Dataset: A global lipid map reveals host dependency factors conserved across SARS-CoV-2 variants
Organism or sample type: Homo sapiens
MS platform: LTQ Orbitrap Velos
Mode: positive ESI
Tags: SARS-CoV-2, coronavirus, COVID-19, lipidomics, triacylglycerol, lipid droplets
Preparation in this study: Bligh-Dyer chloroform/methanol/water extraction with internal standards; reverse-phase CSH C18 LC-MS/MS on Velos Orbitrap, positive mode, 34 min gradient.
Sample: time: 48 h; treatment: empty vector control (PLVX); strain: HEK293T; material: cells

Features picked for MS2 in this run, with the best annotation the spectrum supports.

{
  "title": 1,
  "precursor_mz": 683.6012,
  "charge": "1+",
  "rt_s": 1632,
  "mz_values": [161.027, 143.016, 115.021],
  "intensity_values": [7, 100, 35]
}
Ion formula probably C42H83O4S+.
Annotated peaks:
  161.027 C6H9O3S+
  143.016 C6H7O2S+
  115.021 C5H7OS+

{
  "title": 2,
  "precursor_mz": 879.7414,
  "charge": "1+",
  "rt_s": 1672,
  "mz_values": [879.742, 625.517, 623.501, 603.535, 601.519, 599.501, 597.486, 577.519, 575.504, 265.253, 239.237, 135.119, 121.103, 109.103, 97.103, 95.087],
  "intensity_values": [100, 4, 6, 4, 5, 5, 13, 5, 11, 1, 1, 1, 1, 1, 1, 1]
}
C55H100NaO6+; most likely C55H100O6 as [M+Na]+. No structure assigned. Class: Glycerolipids.
Annotated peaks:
  879.742 C55H100NaO6+ (precursor)
  625.517 C39H70NaO4+
  623.501 C39H68NaO4+
  599.501 C37H68NaO4+
  597.486 C37H66NaO4+
  577.519 C37H69O4+
  575.504 C37H67O4+
  265.253 C18H33O+
  239.237 C16H31O+

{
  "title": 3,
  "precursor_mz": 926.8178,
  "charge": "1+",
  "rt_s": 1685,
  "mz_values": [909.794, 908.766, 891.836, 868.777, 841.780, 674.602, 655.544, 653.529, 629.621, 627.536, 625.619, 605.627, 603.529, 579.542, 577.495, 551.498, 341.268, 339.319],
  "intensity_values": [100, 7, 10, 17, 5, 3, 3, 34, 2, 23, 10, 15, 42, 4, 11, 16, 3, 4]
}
C59H108NO6+; most likely C59H104O6 as [M+NH4]+. No structure assigned. Class: Glycerolipids.
Annotated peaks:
  909.794 C59H105O6+ (loss of NH3)
  868.777 C56H102NO5+ (loss of C3H6O)
  627.536 C41H71O4+

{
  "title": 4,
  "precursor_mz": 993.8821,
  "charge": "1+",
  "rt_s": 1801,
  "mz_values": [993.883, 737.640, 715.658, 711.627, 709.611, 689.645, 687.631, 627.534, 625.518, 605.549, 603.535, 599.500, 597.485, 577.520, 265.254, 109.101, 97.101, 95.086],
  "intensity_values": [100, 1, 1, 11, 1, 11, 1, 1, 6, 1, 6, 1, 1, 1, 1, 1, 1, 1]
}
Ion formula probably C63H118NaO6+.
Annotated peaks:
  993.883 C63H118NaO6+ (precursor)
  715.658 C45H88NaO4+
  711.627 C45H84NaO4+
  709.611 C45H82NaO4+
  687.631 C45H83O4+
  625.518 C39H70NaO4+
  603.535 C39H71O4+
  599.500 C37H68NaO4+
  597.485 C37H66NaO4+
  577.520 C37H69O4+
  265.254 C18H33O+
  109.101 C8H13+
  97.101 C7H13+
  95.086 C7H11+
